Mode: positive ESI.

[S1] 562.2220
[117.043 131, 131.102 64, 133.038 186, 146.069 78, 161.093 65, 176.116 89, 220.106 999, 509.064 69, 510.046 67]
Unassigned. It comes off at 24 s.

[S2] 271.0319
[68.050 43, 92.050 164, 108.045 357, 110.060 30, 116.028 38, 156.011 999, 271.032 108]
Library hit: sulfamethizole; C9H10N4O2S2; [M+H]+; Cc1nnc(NS(=O)(=O)c2ccc(N)cc2)s1. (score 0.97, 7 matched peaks). It comes off at 137 s.
Assigned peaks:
271.032 = precursor
156.011 = C6H6NO2S+ from *S(=O)(=O)c1ccc(N)cc1
116.028 = C3H6N3S+
110.060 = C6H8NO+
108.045 = C6H6NO+
92.050 = C6H6N+ from *c1ccc(N)cc1
68.050 = C4H6N+

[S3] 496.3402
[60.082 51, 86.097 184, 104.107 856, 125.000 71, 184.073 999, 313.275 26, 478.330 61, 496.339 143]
Lipid: LPC 16:0 (C24H50NO7P, [M+H]+). The spectrum gives chain length, not branching or attachment site. It comes off at 322 s.
Assigned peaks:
496.339 = precursor
478.330 = C24H49NO6P+ (H2O lost)
184.073 = C5H15NO4P+
125.000 = C2H6O4P+
104.107 = C5H14NO+
86.097 = C5H12N+
60.082 = C3H10N+

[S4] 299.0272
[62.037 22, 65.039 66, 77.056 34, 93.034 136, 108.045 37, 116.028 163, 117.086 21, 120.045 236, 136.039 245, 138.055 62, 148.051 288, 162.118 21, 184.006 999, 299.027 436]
Likely formula C10H10N4O3S2 ([M+H]+, ion C10H11N4O3S2+). Estimated probability 1.00. It comes off at 153 s.
Assigned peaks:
299.027 = precursor
184.006 = C7H6NO3S+
148.051 = C7H6N3O+
138.055 = C7H8NO2+
136.039 = C7H6NO2+
120.045 = C7H6NO+
116.028 = C3H6N3S+
93.034 = C6H5O+
65.039 = C5H5+
Structure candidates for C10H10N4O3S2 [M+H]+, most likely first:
Cc1nnc(NS(=O)(=O)c2ccc(NC=O)cc2)s1 (in silico), p=0.22
other, p=0.78

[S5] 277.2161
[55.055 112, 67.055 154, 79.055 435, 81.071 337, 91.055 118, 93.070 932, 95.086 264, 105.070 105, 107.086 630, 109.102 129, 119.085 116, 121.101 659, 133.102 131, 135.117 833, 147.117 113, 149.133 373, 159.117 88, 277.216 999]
The ion is C18H29O2+. Estimated probability 1.00. It comes off at 301 s.
Assigned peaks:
277.216 = precursor
159.117 = C12H15+
149.133 = C11H17+
147.117 = C11H15+
135.117 = C10H15+
133.102 = C10H13+
121.101 = C9H13+
119.085 = C9H11+
109.102 = C8H13+
107.086 = C8H11+
105.070 = C8H9+
95.086 = C7H11+
93.070 = C7H9+
91.055 = C7H7+
81.071 = C6H9+
79.055 = C6H7+
67.055 = C5H7+
55.055 = C4H7+

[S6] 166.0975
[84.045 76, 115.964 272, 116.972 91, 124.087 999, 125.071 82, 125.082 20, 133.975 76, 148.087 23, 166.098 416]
Likely formula C8H11N3O ([M+H]+, ion C8H12N3O+). Estimated probability 0.93. It comes off at 429 s.
Assigned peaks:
166.098 = precursor
125.071 = C6H9N2O+ (C2H3N lost)
124.087 = C6H10N3+ (C2H2O lost)
84.045 = C4H6NO+ (C4H6N2 lost)

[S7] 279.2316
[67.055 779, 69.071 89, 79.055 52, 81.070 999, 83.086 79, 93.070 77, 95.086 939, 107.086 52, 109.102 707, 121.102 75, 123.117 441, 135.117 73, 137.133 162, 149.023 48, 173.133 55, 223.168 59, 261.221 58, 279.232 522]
The ion is C18H31O2+. Estimated probability 1.00. It comes off at 368 s.
Assigned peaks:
279.232 = precursor
137.133 = C10H17+
135.117 = C10H15+
123.117 = C9H15+
121.102 = C9H13+
109.102 = C8H13+
107.086 = C8H11+
95.086 = C7H11+
93.070 = C7H9+
83.086 = C6H11+
81.070 = C6H9+
79.055 = C6H7+
69.071 = C5H9+
67.055 = C5H7+

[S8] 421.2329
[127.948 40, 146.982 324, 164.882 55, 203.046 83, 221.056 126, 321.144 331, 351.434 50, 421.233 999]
Likely formula C18H39O7P ([M+Na]+, ion C18H39NaO7P+). Estimated probability 0.99. It comes off at 329 s.
Assigned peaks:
421.233 = precursor
321.144 = C12H27NaO6P+
221.056 = C6H15NaO5P+
146.982 = C2H5NaO4P+
Structure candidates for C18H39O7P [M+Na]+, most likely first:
Tri(butoxyethyl)phosphate, CCCCOCCOP(=O)(OCCOCCCC)OCCOCCCC, p=0.17
other, p=0.83

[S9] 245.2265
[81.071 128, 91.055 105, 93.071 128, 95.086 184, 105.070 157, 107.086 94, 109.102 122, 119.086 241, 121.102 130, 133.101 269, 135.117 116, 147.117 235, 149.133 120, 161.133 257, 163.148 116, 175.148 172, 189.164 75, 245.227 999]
The ion is C18H29+. Estimated probability 1.00. It comes off at 329 s.
Assigned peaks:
245.227 = precursor
189.164 = C14H21+ (C4H8 lost)
175.148 = C13H19+ (C5H10 lost)
163.148 = C12H19+ (C6H10 lost)
161.133 = C12H17+ (C6H12 lost)
149.133 = C11H17+ (C7H12 lost)
147.117 = C11H15+ (C7H14 lost)
135.117 = C10H15+
133.101 = C10H13+
121.102 = C9H13+
119.086 = C9H11+
109.102 = C8H13+
107.086 = C8H11+
105.070 = C8H9+
95.086 = C7H11+
93.071 = C7H9+
91.055 = C7H7+
81.071 = C6H9+

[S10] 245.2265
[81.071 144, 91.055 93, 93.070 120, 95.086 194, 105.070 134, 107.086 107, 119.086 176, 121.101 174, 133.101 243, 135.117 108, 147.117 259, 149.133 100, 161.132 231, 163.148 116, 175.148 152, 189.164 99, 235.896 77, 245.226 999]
The ion is C18H29+. Estimated probability 1.00. It comes off at 388 s.
Assigned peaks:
245.226 = precursor
189.164 = C14H21+ (C4H8 lost)
175.148 = C13H19+ (C5H10 lost)
163.148 = C12H19+ (C6H10 lost)
161.132 = C12H17+ (C6H12 lost)
149.133 = C11H17+ (C7H12 lost)
147.117 = C11H15+ (C7H14 lost)
135.117 = C10H15+
133.101 = C10H13+
121.101 = C9H13+
119.086 = C9H11+
107.086 = C8H11+
105.070 = C8H9+
95.086 = C7H11+
93.070 = C7H9+
91.055 = C7H7+
81.071 = C6H9+

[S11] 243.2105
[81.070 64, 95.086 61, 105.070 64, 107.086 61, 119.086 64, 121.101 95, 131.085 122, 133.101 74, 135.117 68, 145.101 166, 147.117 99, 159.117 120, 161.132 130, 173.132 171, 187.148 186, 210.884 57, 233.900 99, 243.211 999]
The ion is C18H27+. Estimated probability 1.00. It comes off at 369 s.
Assigned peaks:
243.211 = precursor
187.148 = C14H19+ (C4H8 lost)
173.132 = C13H17+ (C5H10 lost)
161.132 = C12H17+ (C6H10 lost)
159.117 = C12H15+ (C6H12 lost)
147.117 = C11H15+ (C7H12 lost)
145.101 = C11H13+ (C7H14 lost)
135.117 = C10H15+
133.101 = C10H13+
131.085 = C10H11+
121.101 = C9H13+
119.086 = C9H11+
107.086 = C8H11+
105.070 = C8H9+
95.086 = C7H11+
81.070 = C6H9+
Structure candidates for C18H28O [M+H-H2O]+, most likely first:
CCC=CCC=CCC=CC=CC(O)CC=CCC (in silico), p=0.04
CCC=CCC=CC=CC(O)CC=CCC=CCC (in silico), p=0.03
CCC=CCC=CCC=CCC=CC=CC(O)CC (in silico), p=0.03
other, p=0.90

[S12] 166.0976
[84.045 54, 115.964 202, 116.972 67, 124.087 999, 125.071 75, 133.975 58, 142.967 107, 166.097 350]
Likely formula C8H11N3O ([M+H]+, ion C8H12N3O+). Estimated probability 0.95. It comes off at 303 s.
Assigned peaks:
166.097 = precursor
125.071 = C6H9N2O+ (C2H3N lost)
124.087 = C6H10N3+ (C2H2O lost)
84.045 = C4H6NO+ (C4H6N2 lost)
Structure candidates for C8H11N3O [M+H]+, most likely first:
N-(4,6-dimethylpyrimidin-2-yl)acetamide, CC(=O)Nc1nc(C)cc(C)n1, p=0.05
N-(2,5-dimethylpyrimidin-4-yl)acetamide, CC(=O)Nc1nc(C)ncc1C (in silico), p=0.05
other, p=0.90

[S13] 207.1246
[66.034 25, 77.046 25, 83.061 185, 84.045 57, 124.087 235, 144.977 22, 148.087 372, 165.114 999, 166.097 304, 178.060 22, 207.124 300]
The ion is C10H15N4O+. Estimated probability 1.00. It comes off at 184 s.
Assigned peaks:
207.124 = precursor
166.097 = C8H12N3O+ (C2H3N lost)
165.114 = C8H13N4+ (C2H2O lost)
148.087 = C8H10N3+ (C2H5NO lost)
124.087 = C6H10N3+ (C4H5NO lost)
84.045 = C4H6NO+
83.061 = C4H7N2+

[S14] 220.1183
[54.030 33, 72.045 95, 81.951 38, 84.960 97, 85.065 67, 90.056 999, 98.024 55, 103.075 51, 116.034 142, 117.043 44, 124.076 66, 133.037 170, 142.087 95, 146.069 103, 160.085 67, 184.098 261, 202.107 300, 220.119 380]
Formula C9H17NO5, ion [M+H]+. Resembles pantothenic acid (OC(=O)CCNC(=O)C(O)C(C)(C)CO) but not peak for peak; possibly an isomer. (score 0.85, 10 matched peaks). It comes off at 32 s.
Assigned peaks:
220.119 = precursor
202.107 = C9H16NO4+ (H2O lost)
184.098 = C9H14NO3+ (2 H2O lost)
142.087 = C7H12NO2+ (C2H6O3 lost)
124.076 = C7H10NO+ (C2H8O4 lost)
116.034 = C4H6NO3+
103.075 = C5H11O2+
98.024 = C4H4NO2+
90.056 = C3H8NO2+
85.065 = C5H9O+
72.045 = C3H6NO+

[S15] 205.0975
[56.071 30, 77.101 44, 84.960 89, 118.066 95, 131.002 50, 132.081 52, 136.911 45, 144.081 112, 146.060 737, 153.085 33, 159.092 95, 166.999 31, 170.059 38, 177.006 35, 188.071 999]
C11H12N2O2, seen as [M+H]+. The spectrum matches Tryptophan, NC(Cc1c[nH]c2ccccc12)C(=O)O (MSI level 2). The isomer O=C(O)CNCc1c[nH]c2ccccc12 fits about as well. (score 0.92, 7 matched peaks). It comes off at 47 s.
Assigned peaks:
188.071 = C11H10NO2+ (NH3 lost)
159.092 = C10H11N2+ (CH2O2 lost)
146.060 = C9H8NO+ (C2H5NO lost)
144.081 = C10H10N+ (CH3NO2 lost)
132.081 = C9H10N+ (C2H3NO2 lost)
118.066 = C8H8N+ (C3H5NO2 lost)

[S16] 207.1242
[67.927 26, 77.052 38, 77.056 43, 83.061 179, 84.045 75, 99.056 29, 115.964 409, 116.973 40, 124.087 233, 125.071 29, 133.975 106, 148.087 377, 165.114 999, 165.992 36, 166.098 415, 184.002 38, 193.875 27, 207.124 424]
The ion is C10H15N4O+. Estimated probability 0.95. It comes off at 293 s.
Assigned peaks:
207.124 = precursor
166.098 = C8H12N3O+ (C2H3N lost)
165.114 = C8H13N4+ (C2H2O lost)
148.087 = C8H10N3+ (C2H5NO lost)
124.087 = C6H10N3+ (C4H5NO lost)
84.045 = C4H6NO+
83.061 = C4H7N2+

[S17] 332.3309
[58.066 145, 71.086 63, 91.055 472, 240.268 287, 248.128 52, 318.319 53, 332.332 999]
Benzyl-dimethyl-tetradecylammonium, CCCCCCCCCCCCCC[N+](C)(C)Cc1ccccc1 or a close isomer (C23H42N, [M]+). Estimated probability 0.95. It comes off at 343 s.
Assigned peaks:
332.332 = precursor
91.055 = C7H7+
71.086 = C5H11+
58.066 = C3H8N+
Structure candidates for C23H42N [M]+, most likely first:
Benzyl-dimethyl-tetradecylammonium, CCCCCCCCCCCCCC[N+](C)(C)Cc1ccccc1, p=0.95
other, p=0.05

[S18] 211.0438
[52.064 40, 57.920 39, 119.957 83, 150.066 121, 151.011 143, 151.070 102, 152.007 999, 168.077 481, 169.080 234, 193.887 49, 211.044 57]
Not annotated. It comes off at 448 s.

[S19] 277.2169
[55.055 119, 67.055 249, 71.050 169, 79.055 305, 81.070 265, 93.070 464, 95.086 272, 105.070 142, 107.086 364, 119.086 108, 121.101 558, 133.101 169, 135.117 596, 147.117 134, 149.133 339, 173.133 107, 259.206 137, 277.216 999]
The ion is C18H29O2+. Estimated probability 1.00. It comes off at 268 s.
Assigned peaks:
277.216 = precursor
259.206 = C18H27O+ (H2O lost)
173.133 = C13H17+
149.133 = C11H17+
147.117 = C11H15+
135.117 = C10H15+
133.101 = C10H13+
121.101 = C9H13+
119.086 = C9H11+
107.086 = C8H11+
105.070 = C8H9+
95.086 = C7H11+
93.070 = C7H9+
81.070 = C6H9+
79.055 = C6H7+
71.050 = C4H7O+
67.055 = C5H7+
55.055 = C4H7+

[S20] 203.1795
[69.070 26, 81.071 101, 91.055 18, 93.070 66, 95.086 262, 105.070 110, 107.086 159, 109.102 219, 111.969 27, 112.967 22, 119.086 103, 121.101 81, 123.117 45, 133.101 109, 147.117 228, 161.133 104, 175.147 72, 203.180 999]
The ion is C15H23+. Estimated probability 1.00. It comes off at 339 s.
Assigned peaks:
203.180 = precursor
161.133 = C12H17+ (C3H6 lost)
147.117 = C11H15+ (C4H8 lost)
133.101 = C10H13+ (C5H10 lost)
123.117 = C9H15+ (C6H8 lost)
121.101 = C9H13+ (C6H10 lost)
119.086 = C9H11+ (C6H12 lost)
109.102 = C8H13+ (C7H10 lost)
107.086 = C8H11+ (C7H12 lost)
105.070 = C8H9+ (C7H14 lost)
95.086 = C7H11+
93.070 = C7H9+
91.055 = C7H7+
81.071 = C6H9+
69.070 = C5H9+

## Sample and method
Source given for the study: Homo sapiens
Instrument: Q Exactive
Study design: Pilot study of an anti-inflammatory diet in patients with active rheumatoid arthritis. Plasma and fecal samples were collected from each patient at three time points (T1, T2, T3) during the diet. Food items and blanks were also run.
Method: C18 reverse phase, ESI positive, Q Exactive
Extract: methanol-water (1:1)
Dataset: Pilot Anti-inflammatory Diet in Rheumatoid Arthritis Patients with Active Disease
